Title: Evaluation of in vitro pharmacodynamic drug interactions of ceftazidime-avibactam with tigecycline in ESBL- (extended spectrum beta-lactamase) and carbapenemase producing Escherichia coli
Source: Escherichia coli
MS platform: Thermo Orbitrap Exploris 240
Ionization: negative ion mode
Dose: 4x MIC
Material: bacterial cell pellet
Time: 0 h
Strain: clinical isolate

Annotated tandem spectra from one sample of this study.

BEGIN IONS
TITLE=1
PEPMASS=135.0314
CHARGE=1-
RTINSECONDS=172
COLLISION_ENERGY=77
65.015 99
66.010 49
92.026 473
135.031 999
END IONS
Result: Peaks explained: 92.026 C4H2N3-, 65.015 C3HN2-. Ion formula C5H3N4O-; adduct and structure open. Class: Imidazopyrimidines. (p = 1.00)

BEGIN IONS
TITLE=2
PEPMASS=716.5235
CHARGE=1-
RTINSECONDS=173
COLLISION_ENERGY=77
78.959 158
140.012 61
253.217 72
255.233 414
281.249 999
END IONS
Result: Fragment formulas: 281.249 C18H33O2-, 255.233 C16H31O2-, 78.959 O3P-. phosphatidylethanolamine; PE 16:0_18:1; C39H76NO8P; [M-H]-.

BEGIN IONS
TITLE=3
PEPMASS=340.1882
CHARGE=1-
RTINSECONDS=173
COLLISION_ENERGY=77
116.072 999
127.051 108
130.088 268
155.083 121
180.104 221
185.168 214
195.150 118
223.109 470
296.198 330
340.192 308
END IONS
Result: Peaks explained: 296.198 C15H26N3O3-, 223.109 C11H15N2O3-, 130.088 C6H12NO2-, 116.072 C5H10NO2-. Ion formula C16H26N3O5-; adduct and structure open. (p = 0.99)

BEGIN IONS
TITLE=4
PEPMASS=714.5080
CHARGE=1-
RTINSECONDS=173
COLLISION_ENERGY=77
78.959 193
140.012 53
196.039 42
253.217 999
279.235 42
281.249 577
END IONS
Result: Main product ions: 281.249 C18H33O2-, 253.217 C16H29O2-, 78.959 O3P-. phosphatidylethanolamine; PE 16:1_18:1; C39H74NO8P; [M-H]-.

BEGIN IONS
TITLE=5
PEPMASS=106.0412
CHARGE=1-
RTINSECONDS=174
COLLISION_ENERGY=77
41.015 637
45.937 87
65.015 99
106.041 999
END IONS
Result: Likely formula C5H5N3 ([M-H]-, ion C5H4N3-). (p = 0.90)

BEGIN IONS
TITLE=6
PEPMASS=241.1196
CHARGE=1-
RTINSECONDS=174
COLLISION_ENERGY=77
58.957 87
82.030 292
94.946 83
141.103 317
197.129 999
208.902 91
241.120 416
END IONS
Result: Main product ions: 197.129 C10H17N2O2-, 141.103 C7H13N2O-, 82.030 C4H4NO-. Likely formula C11H18N2O4 ([M-H]-, ion C11H17N2O4-). (p = 0.95).
Structure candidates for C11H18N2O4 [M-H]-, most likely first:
  Pyroglutamylleucine, CC(C)CC(NC(=O)C1CCC(=O)N1)C(=O)O (0.18)
  PyroglutamylIsoleucine, CCC(C)C(NC(=O)C1CCC(=O)N1)C(=O)O (0.10)
  something else (0.72)

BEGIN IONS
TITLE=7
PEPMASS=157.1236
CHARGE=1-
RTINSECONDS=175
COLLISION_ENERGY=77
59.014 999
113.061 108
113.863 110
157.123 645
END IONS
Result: Fragments: 113.061 C6H9O2-, 59.014 C2H3O2-. Likely formula C9H18O2 ([M-H]-, ion C9H17O2-). (p = 0.94).
Structure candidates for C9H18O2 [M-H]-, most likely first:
  Heptyl acetate, CCCCCCCOC(C)=O (0.28)
  something else (0.72)

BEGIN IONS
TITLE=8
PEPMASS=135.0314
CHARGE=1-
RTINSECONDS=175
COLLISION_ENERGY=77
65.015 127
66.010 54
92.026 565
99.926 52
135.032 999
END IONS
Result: Assigned ions: 92.026 C4H2N3-, 65.015 C3HN2-. Ion formula C5H3N4O-; adduct and structure open. Class: Imidazopyrimidines. (p = 1.00)

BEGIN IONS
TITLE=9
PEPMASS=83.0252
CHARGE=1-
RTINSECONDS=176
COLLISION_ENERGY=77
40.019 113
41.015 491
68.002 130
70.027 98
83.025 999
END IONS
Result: Likely formula C3H4N2O ([M-H]-, ion C3H3N2O-). (p = 0.98).
Structure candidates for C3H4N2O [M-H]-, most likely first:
  N-cyanoacetamide, CC(=O)NC#N (0.16)
  something else (0.84)

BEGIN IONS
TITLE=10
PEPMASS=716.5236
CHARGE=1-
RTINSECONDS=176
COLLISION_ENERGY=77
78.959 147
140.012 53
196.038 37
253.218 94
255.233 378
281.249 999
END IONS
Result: Assigned ions: 281.249 C18H33O2-, 255.233 C16H31O2-. Head-group and chain ions give phosphatidylethanolamine: PE 16:0_18:1, C39H76NO8P, [M-H]-.

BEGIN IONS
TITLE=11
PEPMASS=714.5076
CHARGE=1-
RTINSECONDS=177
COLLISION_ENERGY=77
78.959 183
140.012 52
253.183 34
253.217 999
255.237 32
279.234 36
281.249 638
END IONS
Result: Fragment formulas: 281.249 C18H33O2-, 253.217 C16H29O2-. Lipid: PE 16:1_18:1 (C39H74NO8P, [M-H]-).

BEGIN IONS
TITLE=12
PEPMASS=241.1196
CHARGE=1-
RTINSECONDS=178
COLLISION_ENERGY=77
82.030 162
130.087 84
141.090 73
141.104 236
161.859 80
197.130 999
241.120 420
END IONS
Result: Assigned ions: 197.130 C10H17N2O2-, 141.104 C7H13N2O-, 82.030 C4H4NO-. Likely formula C11H18N2O4 ([M-H]-, ion C11H17N2O4-). Class: Carboxylic acids and derivatives. (p = 0.98).
Structure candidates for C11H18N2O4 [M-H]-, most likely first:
  Pyroglutamylleucine, CC(C)CC(NC(=O)C1CCC(=O)N1)C(=O)O (0.41)
  PyroglutamylIsoleucine, CCC(C)C(NC(=O)C1CCC(=O)N1)C(=O)O (0.28)
  2-[(5-oxopyrrolidine-2-carbonyl)amino]hexanoic acid, CCCCC(NC(=O)C1CCC(=O)N1)C(=O)O (0.05)
  something else (0.26)

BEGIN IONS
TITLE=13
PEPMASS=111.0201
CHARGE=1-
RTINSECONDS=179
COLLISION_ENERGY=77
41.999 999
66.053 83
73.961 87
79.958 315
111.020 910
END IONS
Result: Ion formula C4H3N2O2-; adduct and structure open. (p = 1.00)

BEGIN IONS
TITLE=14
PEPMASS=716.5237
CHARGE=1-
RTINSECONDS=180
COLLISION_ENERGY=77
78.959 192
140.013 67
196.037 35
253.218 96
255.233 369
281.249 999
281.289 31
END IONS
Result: Fragments: 281.249 C18H33O2-, 255.233 C16H31O2-, 78.959 O3P-. Head-group and chain ions give phosphatidylethanolamine: PE 16:0_18:1, C39H76NO8P, [M-H]-. Double-bond positions are not determined.

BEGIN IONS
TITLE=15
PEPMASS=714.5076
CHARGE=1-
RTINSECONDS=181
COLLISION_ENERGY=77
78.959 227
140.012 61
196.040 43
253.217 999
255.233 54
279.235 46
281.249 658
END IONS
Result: Main product ions: 281.249 C18H33O2-, 253.217 C16H29O2-, 78.959 O3P-. Head-group and chain ions give phosphatidylethanolamine: PE 16:1_18:1, C39H74NO8P, [M-H]-.

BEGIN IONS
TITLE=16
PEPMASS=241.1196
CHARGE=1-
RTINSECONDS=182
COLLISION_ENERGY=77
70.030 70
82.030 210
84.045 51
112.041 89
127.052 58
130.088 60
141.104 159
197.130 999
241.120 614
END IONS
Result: Assigned ions: 197.130 C10H17N2O2-, 82.030 C4H4NO-. Likely formula C11H18N2O4 ([M-H]-, ion C11H17N2O4-). Class: Carboxylic acids and derivatives. (p = 1.00).
Structure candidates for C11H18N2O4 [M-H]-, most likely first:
  Pyroglutamylleucine, CC(C)CC(NC(=O)C1CCC(=O)N1)C(=O)O (0.41)
  PyroglutamylIsoleucine, CCC(C)C(NC(=O)C1CCC(=O)N1)C(=O)O (0.28)
  2-[(5-oxopyrrolidine-2-carbonyl)amino]hexanoic acid, CCCCC(NC(=O)C1CCC(=O)N1)C(=O)O (0.05)
  something else (0.26)

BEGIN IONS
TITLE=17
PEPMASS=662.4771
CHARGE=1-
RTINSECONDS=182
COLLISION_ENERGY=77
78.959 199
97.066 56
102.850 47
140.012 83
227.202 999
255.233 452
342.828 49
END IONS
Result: Main product ions: 255.233 C16H31O2-, 227.202 C14H27O2-. Level 3: PE 14:0_16:0 | C35H70NO8P | [M-H]-. The spectrum gives chain length, not branching or attachment site.

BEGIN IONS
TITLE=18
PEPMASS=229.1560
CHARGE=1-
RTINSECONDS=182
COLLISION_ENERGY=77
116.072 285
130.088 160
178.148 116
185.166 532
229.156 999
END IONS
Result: Main product ions: 185.166 C10H21N2O-, 130.088 C6H12NO2-, 116.072 C5H10NO2-. Likely formula C11H22N2O3 ([M-H]-, ion C11H21N2O3-). Class: Carboxylic acids and derivatives. (p = 0.99).
Structure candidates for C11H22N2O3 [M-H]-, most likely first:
  Valylleucine, CC(C)CC(NC(=O)C(N)C(C)C)C(=O)O (0.24)
  ValylIsoleucine, CCC(C)C(NC(=O)C(N)C(C)C)C(=O)O (0.15)
  Leucylvaline, CC(C)CC(N)C(=O)NC(C(=O)O)C(C)C (0.03)
  something else (0.58)

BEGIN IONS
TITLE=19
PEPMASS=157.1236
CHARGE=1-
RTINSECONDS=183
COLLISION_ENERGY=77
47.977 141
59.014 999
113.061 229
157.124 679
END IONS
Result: Fragments: 113.061 C6H9O2-, 59.014 C2H3O2-. Likely formula C9H18O2 ([M-H]-, ion C9H17O2-). (p = 0.94).
Structure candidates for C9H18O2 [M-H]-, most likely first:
  Heptyl acetate, CCCCCCCOC(C)=O (0.28)
  something else (0.72)

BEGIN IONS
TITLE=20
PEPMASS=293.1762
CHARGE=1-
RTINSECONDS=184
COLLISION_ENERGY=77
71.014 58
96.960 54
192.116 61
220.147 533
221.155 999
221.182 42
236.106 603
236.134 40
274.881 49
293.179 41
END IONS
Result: No annotation.

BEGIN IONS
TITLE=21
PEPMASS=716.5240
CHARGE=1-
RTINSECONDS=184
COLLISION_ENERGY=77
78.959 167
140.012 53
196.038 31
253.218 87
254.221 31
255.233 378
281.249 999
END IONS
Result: Peaks explained: 281.249 C18H33O2-, 255.233 C16H31O2-, 253.218 C16H29O2-, 140.012 C2H7NO4P-, 78.959 O3P-. [M-H]- of PE 16:0_18:1, C39H76NO8P (rule-based lipid annotation).

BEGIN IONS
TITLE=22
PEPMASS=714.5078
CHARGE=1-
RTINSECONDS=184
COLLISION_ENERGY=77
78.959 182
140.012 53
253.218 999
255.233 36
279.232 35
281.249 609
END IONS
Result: Main product ions: 281.249 C18H33O2-, 253.218 C16H29O2-, 78.959 O3P-. Lipid: PE 16:1_18:1 (C39H74NO8P, [M-H]-).

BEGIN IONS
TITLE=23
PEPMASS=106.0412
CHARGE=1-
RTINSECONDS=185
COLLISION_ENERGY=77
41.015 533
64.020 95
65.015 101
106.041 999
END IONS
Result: Fragments: 65.015 C3HN2-, 64.020 C4H2N-. Likely formula C5H5N3 ([M-H]-, ion C5H4N3-). (p = 0.90).
Structure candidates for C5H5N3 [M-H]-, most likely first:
  5-ethynyl-1H-imidazol-2-amine, C#Cc1cnc(N)[nH]1 (0.11)
  CC(CC#N)=NC#N (in silico) (0.04)
  something else (0.85)

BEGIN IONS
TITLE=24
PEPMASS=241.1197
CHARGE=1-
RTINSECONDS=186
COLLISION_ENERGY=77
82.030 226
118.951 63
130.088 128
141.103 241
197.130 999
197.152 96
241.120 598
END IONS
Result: Fragment formulas: 197.130 C10H17N2O2-, 141.103 C7H13N2O-, 130.088 C6H12NO2-, 82.030 C4H4NO-. Likely formula C11H18N2O4 ([M-H]-, ion C11H17N2O4-). Class: Carboxylic acids and derivatives. (p = 0.98).
Structure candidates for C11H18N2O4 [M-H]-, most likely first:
  Pyroglutamylleucine, CC(C)CC(NC(=O)C1CCC(=O)N1)C(=O)O (0.41)
  PyroglutamylIsoleucine, CCC(C)C(NC(=O)C1CCC(=O)N1)C(=O)O (0.28)
  2-[(5-oxopyrrolidine-2-carbonyl)amino]hexanoic acid, CCCCC(NC(=O)C1CCC(=O)N1)C(=O)O (0.05)
  something else (0.26)

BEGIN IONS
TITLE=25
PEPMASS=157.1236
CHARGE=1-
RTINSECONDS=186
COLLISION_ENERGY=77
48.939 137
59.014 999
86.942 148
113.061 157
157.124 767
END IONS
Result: Peaks explained: 113.061 C6H9O2-, 59.014 C2H3O2-. Likely formula C9H18O2 ([M-H]-, ion C9H17O2-). (p = 0.91).
Structure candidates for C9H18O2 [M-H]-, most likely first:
  Heptyl acetate, CCCCCCCOC(C)=O (0.28)
  something else (0.72)

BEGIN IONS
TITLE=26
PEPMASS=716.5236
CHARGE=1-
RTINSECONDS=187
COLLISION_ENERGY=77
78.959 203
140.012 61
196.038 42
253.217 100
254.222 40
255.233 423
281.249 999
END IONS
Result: Main product ions: 281.249 C18H33O2-, 255.233 C16H31O2-, 78.959 O3P-. phosphatidylethanolamine; PE 16:0_18:1; C39H76NO8P; [M-H]-.

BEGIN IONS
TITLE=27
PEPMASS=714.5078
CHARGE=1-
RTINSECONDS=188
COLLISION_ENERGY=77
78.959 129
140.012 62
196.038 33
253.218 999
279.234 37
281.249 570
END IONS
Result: Main product ions: 281.249 C18H33O2-, 253.218 C16H29O2-, 140.012 C2H7NO4P-, 78.959 O3P-. [M-H]- of PE 16:1_18:1, C39H74NO8P (rule-based lipid annotation). Chain lengths come from the fragments; sn-positions and double-bond positions are open.

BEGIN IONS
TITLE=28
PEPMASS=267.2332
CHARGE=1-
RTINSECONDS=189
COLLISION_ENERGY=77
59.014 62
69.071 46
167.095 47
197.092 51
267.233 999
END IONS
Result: Assigned ions: 69.071 C5H9-, 59.014 C2H3O2-. Ion formula C17H31O2-; adduct and structure open. (p = 0.95)

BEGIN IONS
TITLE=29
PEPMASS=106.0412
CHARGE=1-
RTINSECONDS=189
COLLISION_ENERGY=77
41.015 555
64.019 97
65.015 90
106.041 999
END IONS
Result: Main product ions: 65.015 C3HN2-, 64.019 C4H2N-. Likely formula C5H5N3 ([M-H]-, ion C5H4N3-). (p = 0.90).
Structure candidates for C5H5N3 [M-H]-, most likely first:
  5-ethynyl-1H-imidazol-2-amine, C#Cc1cnc(N)[nH]1 (0.11)
  CC(CC#N)=NC#N (in silico) (0.04)
  something else (0.85)

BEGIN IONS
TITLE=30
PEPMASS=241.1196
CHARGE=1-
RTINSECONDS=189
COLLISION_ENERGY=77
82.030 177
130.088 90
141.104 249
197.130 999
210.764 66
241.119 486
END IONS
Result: Fragments: 197.130 C10H17N2O2-, 141.104 C7H13N2O-, 82.030 C4H4NO-. Likely formula C11H18N2O4 ([M-H]-, ion C11H17N2O4-). Class: Carboxylic acids and derivatives. (p = 0.99).
Structure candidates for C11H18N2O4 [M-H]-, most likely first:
  Pyroglutamylleucine, CC(C)CC(NC(=O)C1CCC(=O)N1)C(=O)O (0.41)
  PyroglutamylIsoleucine, CCC(C)C(NC(=O)C1CCC(=O)N1)C(=O)O (0.28)
  2-[(5-oxopyrrolidine-2-carbonyl)amino]hexanoic acid, CCCCC(NC(=O)C1CCC(=O)N1)C(=O)O (0.05)
  something else (0.26)
